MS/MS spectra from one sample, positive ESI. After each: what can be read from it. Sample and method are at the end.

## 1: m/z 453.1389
(447.359, 25)
(292.094, 86)
(291.086, 268) = C15H15O6+
(264.009, 76)
(248.985, 20)
(239.092, 58) = C12H15O5+
(239.037, 53)
(207.068, 78)
(205.051, 30)
(181.052, 30)
(169.051, 25)
(165.055, 195) = C9H9O3+
(163.041, 83)
(151.040, 56)
(148.049, 19)
(147.044, 158) = C9H7O2+
(140.070, 63)
(140.044, 90)
(139.039, 999) = C7H7O3+
(123.044, 603) = C7H7O2+
(97.030, 31)
(85.029, 32)
Assignment: Likely formula C21H24O11 ([M+H]+, ion C21H25O11+). Likely class: Flavonoids. tR 0.8 min.
Chance of each structure for C21H24O11 [M+H]+: Catechin 7-O-glucopyranoside, OCC1OC(Oc2cc(O)c3c(c2)OC(c2ccc(O)c(O)c2)C(O)C3)C(O)C(O)C1O, p=0.50; Catechin-5-O-glucoside, OCC1OC(Oc2cc(O)cc3c2CC(O)C(c2ccc(O)c(O)c2)O3)C(O)C(O)C1O, p=0.17; Catechin 4'-O-glucopyranoside, OCC1OC(Oc2ccc(C3Oc4cc(O)cc(O)c4CC3O)cc2O)C(O)C(O)C1O, p=0.07; Catechin 3'-glucoside, OCC1OC(Oc2cc(C3Oc4cc(O)cc(O)c4CC3O)ccc2O)C(O)C(O)C1O, p=0.05; none of these, p=0.21

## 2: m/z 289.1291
(289.129, 999) = C14H17N4O3+ (precursor)
(271.117, 31)
(245.044, 49)
(244.107, 22)
(231.084, 114)
(230.081, 585) = C13H12NO3+
(212.070, 124) = C13H10NO2+
(205.990, 19)
(198.087, 35) = C8H12N3O3+
(176.118, 90) = C10H14N3+
(165.055, 37) = C9H9O3+
(163.040, 29) = C9H7O3+
(159.078, 22)
(152.082, 20)
(151.039, 40) = C8H7O3+
(147.044, 26) = C9H7O2+
(139.039, 242) = C7H7O3+
(135.044, 110) = C8H7O2+
(127.039, 26) = C6H7O3+
(123.044, 122) = C7H7O2+
(111.044, 39) = C6H7O2+
(95.049, 20)
Assignment: Likely formula C14H16N4O3 ([M+H]+, ion C14H17N4O3+). tR 0.8 min.

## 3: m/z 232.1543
(232.154, 491) = C11H22NO4+ (precursor)
(215.059, 117)
(214.143, 38)
(199.096, 101)
(188.117, 142)
(181.086, 82)
(173.081, 198) = C8H13O4+
(153.091, 47)
(139.075, 40) = C8H11O2+
(123.081, 36)
(121.966, 108)
(111.081, 40) = C7H11O+
(109.065, 46) = C7H9O+
(99.044, 68) = C5H7O2+
(97.065, 78) = C6H9O+
(95.061, 63)
(95.050, 66) = C6H7O+
(94.065, 81) = C6H8N+
(86.097, 178) = C5H12N+
(86.032, 58)
(85.029, 999) = C4H5O2+
(81.071, 36)
Assignment: Level 3: CAR 4:0 | C11H21NO4 | [M+H]+. The spectrum gives chain length, not branching or attachment site. tR 0.8 min.

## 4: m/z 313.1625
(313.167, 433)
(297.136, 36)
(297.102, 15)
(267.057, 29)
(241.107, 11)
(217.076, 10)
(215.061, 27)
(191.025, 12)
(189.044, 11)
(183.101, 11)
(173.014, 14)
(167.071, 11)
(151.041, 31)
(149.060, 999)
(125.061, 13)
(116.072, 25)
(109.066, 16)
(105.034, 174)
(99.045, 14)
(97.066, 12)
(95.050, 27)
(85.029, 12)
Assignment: Unassigned. tR 0.8 min.

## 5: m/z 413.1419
(413.141, 999) = C17H26NaO10+ (precursor)
(368.085, 7)
(301.143, 9) = C16H22NaO4+
(282.150, 35)
(252.096, 24)
(251.089, 151) = C11H16NaO5+
(250.081, 92) = C11H15NaO5+•
(246.126, 10)
(239.091, 13) = C12H15O5+
(239.036, 22)
(225.111, 11) = C12H17O4+
(215.061, 7)
(189.055, 36) = C11H9O3+
(185.044, 25) = C8H9O5+
(184.076, 7)
(183.101, 11) = C10H15O3+
(181.052, 34)
(148.052, 8)
(143.108, 11)
(140.068, 121)
(125.098, 8)
(104.108, 6)
Assignment: Likely formula C17H26O10 ([M+Na]+, ion C17H26NaO10+). tR 0.8 min.
Chance of each structure for C17H26O10 [M+Na]+: COc1cc(CC(O)CO)cc(OC)c1OC1OC(CO)C(O)C(O)C1O, p=0.48; none of these, p=0.52

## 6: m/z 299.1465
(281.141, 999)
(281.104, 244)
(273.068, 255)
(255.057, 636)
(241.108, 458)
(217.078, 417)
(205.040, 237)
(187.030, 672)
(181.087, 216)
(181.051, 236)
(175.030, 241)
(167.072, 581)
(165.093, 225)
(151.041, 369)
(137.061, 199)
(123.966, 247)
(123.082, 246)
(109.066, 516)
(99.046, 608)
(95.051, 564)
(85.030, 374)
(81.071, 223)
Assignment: Unknown. tR 0.8 min.

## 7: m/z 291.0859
(291.087, 82) = C15H15O6+ (precursor)
(267.994, 55)
(257.104, 23)
(239.093, 39)
(207.066, 124) = C11H11O4+
(205.993, 23)
(198.090, 60)
(179.072, 54)
(176.120, 67)
(165.055, 161) = C9H9O3+
(161.060, 82) = C10H9O2+
(147.044, 166) = C9H7O2+
(140.042, 109)
(139.039, 999) = C7H7O3+
(127.077, 27)
(124.049, 60)
(123.081, 24)
(123.044, 552) = C7H7O2+
(109.066, 54)
(99.045, 52)
(95.050, 114) = C6H7O+
(83.050, 23)
Assignment: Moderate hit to epicatechin, Oc1cc(O)c2c(c1)OC(c1ccc(O)c(O)c1)C(O)C2; C15H14O6 as [M+H]+. The formula is firmer than the structure. Alternative with the same formula: 3`,4,4`,5,7-Pentahydroxyflavan (Oc1cc(O)c2c(c1)OC(c1ccc(O)c(O)c1)CC2O). tR 0.8 min.

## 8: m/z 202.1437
(202.144, 316) = C10H20NO3+ (precursor)
(185.136, 146)
(185.083, 134)
(184.133, 999) = C10H18NO2+
(184.097, 266)
(169.086, 247)
(167.070, 134)
(141.091, 260) = C8H13O2+
(139.075, 136) = C8H11O2+
(127.076, 137) = C7H11O2+
(125.060, 201) = C7H9O2+
(116.107, 162) = C6H14NO+
(111.044, 128) = C6H7O2+
(109.065, 243) = C7H9O+
(104.071, 171) = C4H10NO2+
(101.060, 123) = C5H9O2+
(99.044, 674) = C5H7O2+
(98.060, 159) = C5H8NO+
(97.065, 127) = C6H9O+
(87.045, 408) = C4H7O2+
(86.061, 880) = C4H8NO+
(81.070, 178) = C6H9+
Assignment: Likely formula C10H19NO3 ([M+H]+, ion C10H20NO3+). tR 0.9 min.

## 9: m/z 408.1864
(230.114, 20)
(229.107, 130) = C11H17O5+
(212.103, 23)
(211.100, 161) = C14H13NO+•
(193.089, 50)
(181.086, 29)
(180.089, 15)
(168.076, 106)
(167.073, 999) = C12H9N+•
(85.030, 18)
Assignment: Composition C17H30NO10+; not identified further. tR 0.9 min.

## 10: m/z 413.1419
(413.141, 999) = C17H26NaO10+ (precursor)
(383.133, 6)
(301.144, 6)
(282.150, 21)
(253.108, 6)
(252.096, 24)
(251.089, 151) = C11H16NaO5+
(250.081, 72) = C11H15NaO5+•
(246.127, 7)
(217.077, 6)
(189.053, 34) = C9H10NaO3+
(185.042, 31) = C6H10NaO5+
(183.102, 21) = C10H15O3+
(181.052, 15)
(143.108, 9)
(140.068, 98)
(125.097, 7)
Assignment: Likely formula C17H26O10 ([M+Na]+, ion C17H26NaO10+). tR 0.9 min.
Chance of each structure for C17H26O10 [M+Na]+: COc1cc(CC(O)CO)cc(OC)c1OC1OC(CO)C(O)C(O)C1O, p=0.48; none of these, p=0.52

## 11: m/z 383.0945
(383.093, 999) = C15H20NaO10+ (precursor)
(252.077, 59)
(241.018, 21) = C4H10NaO10+
(226.044, 20)
(225.112, 22) = C12H17O4+
(225.075, 19) = C11H13O5+
(225.037, 446) = C8H10NaO6+
(224.042, 92)
(223.097, 22) = C12H15O4+
(223.039, 339)
(221.042, 161) = C9H10NaO5+
(217.078, 20)
(207.030, 57) = C10H7O5+
(205.031, 40)
(186.047, 25)
(185.045, 147) = C8H9O5+
(184.076, 81)
(183.099, 88) = C8H16NaO3+
(140.070, 167)
(125.098, 64)
(104.108, 26)
(85.030, 49)
Assignment: Likely formula C15H20O10 ([M+Na]+, ion C15H20NaO10+). tR 0.9 min.

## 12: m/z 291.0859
(291.087, 59) = C15H15O6+ (precursor)
(239.131, 29)
(207.065, 91) = C11H11O4+
(198.090, 36)
(180.092, 25)
(179.072, 40)
(165.055, 155) = C9H9O3+
(161.060, 52) = C10H9O2+
(151.077, 29)
(151.041, 26)
(147.044, 162) = C9H7O2+
(143.108, 34)
(140.042, 65)
(139.039, 999) = C7H7O3+
(125.097, 28)
(124.049, 44)
(123.044, 514) = C7H7O2+
(109.066, 28)
(107.087, 29)
(99.045, 35)
(95.050, 52) = C6H7O+
(86.097, 20)
Assignment: Neutral formula C15H14O6 ([M+H]+); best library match epicatechin, SMILES Oc1cc(O)c2c(c1)OC(c1ccc(O)c(O)c1)C(O)C2. The isomer 3`,4,4`,5,7-Pentahydroxyflavan (Oc1cc(O)c2c(c1)OC(c1ccc(O)c(O)c1)CC2O) fits about as well. tR 0.9 min.

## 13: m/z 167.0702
(167.070, 999) = C9H11O3+ (precursor)
(151.075, 235)
(149.060, 474) = C9H9O2+
(141.091, 341)
(141.055, 270) = C7H9O3+
(125.096, 209)
(125.060, 695) = C7H9O2+
(123.081, 539)
(121.101, 192)
(121.065, 264) = C8H9O+
(118.047, 239)
(111.044, 209) = C6H7O2+
(109.065, 838) = C7H9O+
(107.086, 388)
(97.065, 305) = C6H9O+
(95.086, 311) = C7H11+
(95.050, 240) = C6H7O+
(93.070, 250) = C7H9+
(85.065, 206) = C5H9O+
(84.960, 261)
(81.070, 376) = C6H9+
(79.055, 246) = C6H7+
Assignment: Level 4: C9H11O3+. tR 1.0 min.

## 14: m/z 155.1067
(155.107, 857) = C9H15O2+ (precursor)
(140.047, 355)
(139.075, 629) = C8H11O2+
(137.096, 223) = C9H13O+
(137.060, 184)
(119.049, 157)
(118.046, 342)
(114.092, 470)
(113.964, 320)
(113.060, 191) = C6H9O2+
(111.081, 837) = C7H11O+
(111.044, 308) = C6H7O2+
(109.101, 320) = C8H13+
(109.065, 488) = C7H9O+
(99.044, 456) = C5H7O2+
(97.065, 999) = C6H9O+
(95.086, 562) = C7H11+
(95.050, 868) = C6H7O+
(93.070, 403) = C7H9+
(85.065, 216) = C5H9O+
(81.070, 378) = C6H9+
(79.055, 166) = C6H7+
Assignment: Likely formula C9H14O2 ([M+H]+, ion C9H15O2+). tR 1.0 min.

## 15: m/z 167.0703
(167.070, 542) = C9H11O3+ (precursor)
(151.075, 295)
(149.096, 280)
(149.060, 544) = C9H9O2+
(141.055, 255) = C7H9O3+
(125.096, 208)
(125.060, 741) = C7H9O2+
(123.081, 514)
(121.101, 225)
(121.065, 254) = C8H9O+
(111.081, 207) = C7H11O+
(111.044, 269) = C6H7O2+
(109.065, 999) = C7H9O+
(107.086, 474)
(97.065, 260) = C6H9O+
(95.086, 320) = C7H11+
(95.050, 227) = C6H7O+
(93.070, 266) = C7H9+
(85.065, 296) = C5H9O+
(84.960, 314)
(81.070, 364) = C6H9+
(79.055, 218) = C6H7+
Assignment: Composition C9H11O3+; not identified further. tR 1.1 min.

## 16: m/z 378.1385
(265.145, 22)
(200.063, 132)
(199.096, 157) = C10H15O4+
(199.060, 999) = C9H11O5+
(199.034, 28)
(182.089, 32)
(181.086, 301) = C10H13O3+
(181.050, 101) = C9H9O4+
(180.087, 57) = C6H14NO5+
(173.081, 35)
(167.036, 22)
(156.074, 59)
(155.070, 642) = C8H11O3+
(145.050, 47) = C6H9O4+
(141.050, 41)
(140.047, 489) = C7H8O3+•
(137.060, 31)
(127.041, 44)
(123.044, 148) = C7H7O2+
(97.029, 51) = C5H5O2+
(95.050, 65) = C6H7O+
(85.029, 117) = C4H5O2+
Assignment: [M+NH4]+ of C15H20O10: Glucosyringic acid, COc1cc(C(=O)O)cc(OC)c1OC1OC(CO)C(O)C(O)C1O, or an isomer much like it. tR 1.1 min.
Chance of each structure for C15H20O10 [M+NH4]+: Glucosyringic acid, COc1cc(C(=O)O)cc(OC)c1OC1OC(CO)C(O)C(O)C1O, p=0.40; Benzoic acid + 1O, 2MeO, O-Hex, COc1cc(C(=O)OC2OC(CO)C(O)C(O)C2O)cc(OC)c1O, p=0.12; none of these, p=0.48

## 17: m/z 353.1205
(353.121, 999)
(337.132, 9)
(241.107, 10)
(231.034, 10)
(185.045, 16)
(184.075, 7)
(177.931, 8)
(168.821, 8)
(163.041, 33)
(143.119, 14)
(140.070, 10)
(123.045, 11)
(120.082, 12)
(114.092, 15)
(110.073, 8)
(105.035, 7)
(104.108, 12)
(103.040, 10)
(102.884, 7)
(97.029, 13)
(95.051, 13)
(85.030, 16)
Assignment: No confident match or formula. tR 1.1 min.

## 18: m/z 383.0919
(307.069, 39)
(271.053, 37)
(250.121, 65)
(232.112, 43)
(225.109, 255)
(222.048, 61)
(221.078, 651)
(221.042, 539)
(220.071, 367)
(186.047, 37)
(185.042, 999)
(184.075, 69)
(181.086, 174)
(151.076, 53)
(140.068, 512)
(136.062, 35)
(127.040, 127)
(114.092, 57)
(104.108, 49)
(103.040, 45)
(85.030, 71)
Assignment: Unassigned. tR 1.1 min.

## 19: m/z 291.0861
(291.087, 74) = C15H15O6+ (precursor)
(259.119, 39)
(239.131, 34)
(209.119, 26)
(207.065, 102) = C11H11O4+
(179.069, 76) = C10H11O3+
(166.060, 36)
(165.055, 199) = C9H9O3+
(161.060, 56) = C10H9O2+
(151.077, 47)
(151.041, 31)
(147.044, 196) = C9H7O2+
(140.042, 102)
(139.039, 999) = C7H7O3+
(124.049, 45)
(123.082, 30)
(123.044, 587) = C7H7O2+
(114.093, 27)
(109.066, 33)
(99.045, 38)
(97.066, 34)
(95.050, 61) = C6H7O+
Assignment: Neutral formula C15H14O6 ([M+H]+); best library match epicatechin, SMILES Oc1cc(O)c2c(c1)OC(c1ccc(O)c(O)c1)C(O)C2. Alternative with the same formula: 3`,4,4`,5,7-Pentahydroxyflavan (Oc1cc(O)c2c(c1)OC(c1ccc(O)c(O)c1)CC2O). tR 1.1 min.

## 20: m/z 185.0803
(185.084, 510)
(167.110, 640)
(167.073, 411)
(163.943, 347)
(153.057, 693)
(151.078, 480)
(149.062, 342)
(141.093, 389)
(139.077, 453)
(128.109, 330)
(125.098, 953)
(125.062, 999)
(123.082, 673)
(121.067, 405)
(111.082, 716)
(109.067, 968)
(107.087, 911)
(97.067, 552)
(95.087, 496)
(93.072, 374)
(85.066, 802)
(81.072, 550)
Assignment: No annotation. tR 1.2 min.

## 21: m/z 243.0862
(243.089, 235) = C11H15O6+ (precursor)
(233.069, 125)
(226.156, 111)
(225.076, 240) = C11H13O5+
(217.075, 254)
(215.059, 366)
(207.065, 254) = C11H11O4+
(199.064, 145)
(197.083, 118)
(197.048, 116)
(195.065, 184) = C10H11O4+
(193.049, 293) = C10H9O4+
(181.049, 690) = C9H9O4+
(179.070, 141) = C10H11O3+
(165.055, 234) = C9H9O3+
(155.070, 999) = C8H11O3+
(140.047, 553) = C7H8O3+•
(137.060, 158) = C8H9O2+
(123.044, 196) = C7H7O2+
(109.065, 155) = C7H9O+
(99.044, 126) = C5H7O2+
(95.050, 215) = C6H7O+
Assignment: Likely formula C11H14O6 ([M+H]+, ion C11H15O6+). Likely class: Organooxygen compounds. tR 1.2 min.
Chance of each structure for C11H14O6 [M+H]+: 2,3-dihydroxy-1-(4-hydroxy-3,5-dimethoxyphenyl)propan-1-one, COc1cc(C(=O)C(O)CO)cc(OC)c1O, p=0.48; methyl 2-hydroxy-2-(4-hydroxy-3,5-dimethoxyphenyl)acetate, COC(=O)C(O)c1cc(OC)c(O)c(OC)c1, p=0.04; none of these, p=0.48

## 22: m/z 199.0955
(199.094, 319) = C10H15O4+ (precursor)
(182.090, 124)
(181.086, 999) = C10H13O3+
(166.062, 71)
(163.075, 148) = C10H11O2+
(155.070, 132) = C8H11O3+
(153.091, 182)
(140.047, 219) = C7H8O3+•
(139.075, 162) = C8H11O2+
(135.081, 241)
(128.951, 66)
(123.081, 169)
(123.044, 99) = C7H7O2+
(121.065, 201) = C8H9O+
(111.081, 127) = C7H11O+
(109.065, 110) = C7H9O+
(107.086, 96) = C8H11+
(99.045, 168) = C5H7O2+
(97.065, 101) = C6H9O+
(95.050, 480) = C6H7O+
(93.070, 212) = C7H9+
(91.055, 88) = C7H7+
Assignment: Likely formula C10H14O4 ([M+H]+, ion C10H15O4+). tR 1.2 min.

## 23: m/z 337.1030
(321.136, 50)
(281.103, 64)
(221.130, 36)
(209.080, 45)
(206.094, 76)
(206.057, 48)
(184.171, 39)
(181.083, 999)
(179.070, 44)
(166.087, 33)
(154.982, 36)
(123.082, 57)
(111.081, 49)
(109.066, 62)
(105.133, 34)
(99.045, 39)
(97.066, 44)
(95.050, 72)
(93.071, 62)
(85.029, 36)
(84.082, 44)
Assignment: Unassigned. tR 1.2 min.

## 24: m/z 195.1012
(195.101, 999) = C11H15O3+ (precursor)
(179.069, 279)
(177.091, 281) = C11H13O2+
(153.091, 152)
(151.075, 273) = C9H11O2+
(151.039, 167) = C8H7O3+
(149.096, 392)
(137.060, 397) = C8H9O2+
(135.080, 357)
(135.044, 141) = C8H7O2+
(131.086, 233) = C10H11+
(125.060, 135) = C7H9O2+
(123.081, 149)
(121.101, 135)
(109.065, 277) = C7H9O+
(107.086, 420) = C8H11+
(105.070, 138) = C8H9+
(99.044, 240) = C5H7O2+
(95.050, 226) = C6H7O+
(93.070, 191) = C7H9+
(89.060, 147)
(81.070, 132) = C6H9+
Assignment: Composition C11H15O3+; not identified further. tR 1.2 min.

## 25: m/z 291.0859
(275.094, 17)
(259.119, 32)
(239.130, 29)
(209.120, 17)
(207.065, 138) = C11H11O4+
(189.057, 33)
(179.072, 45)
(169.051, 16)
(166.060, 26)
(165.055, 189) = C9H9O3+
(161.060, 66) = C10H9O2+
(151.077, 42)
(151.041, 35)
(147.044, 197) = C9H7O2+
(140.042, 103)
(139.039, 999) = C7H7O3+
(124.048, 55)
(123.044, 647) = C7H7O2+
(119.051, 30)
(109.066, 39)
(99.045, 37)
(95.051, 35)
Assignment: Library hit: epicatechin; C15H14O6; [M+H]+; Oc1cc(O)c2c(c1)OC(c1ccc(O)c(O)c1)C(O)C2. The spectrum does not separate it from 3`,4,4`,5,7-Pentahydroxyflavan (Oc1cc(O)c2c(c1)OC(c1ccc(O)c(O)c1)CC2O). tR 1.2 min.

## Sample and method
Listed for the study as a whole: Homo sapiens, environmental samples
MS platform: Orbitrap (Q-Exactive)
Study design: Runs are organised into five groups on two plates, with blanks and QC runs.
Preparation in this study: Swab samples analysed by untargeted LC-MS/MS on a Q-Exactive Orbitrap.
Run details: material: swab
Repository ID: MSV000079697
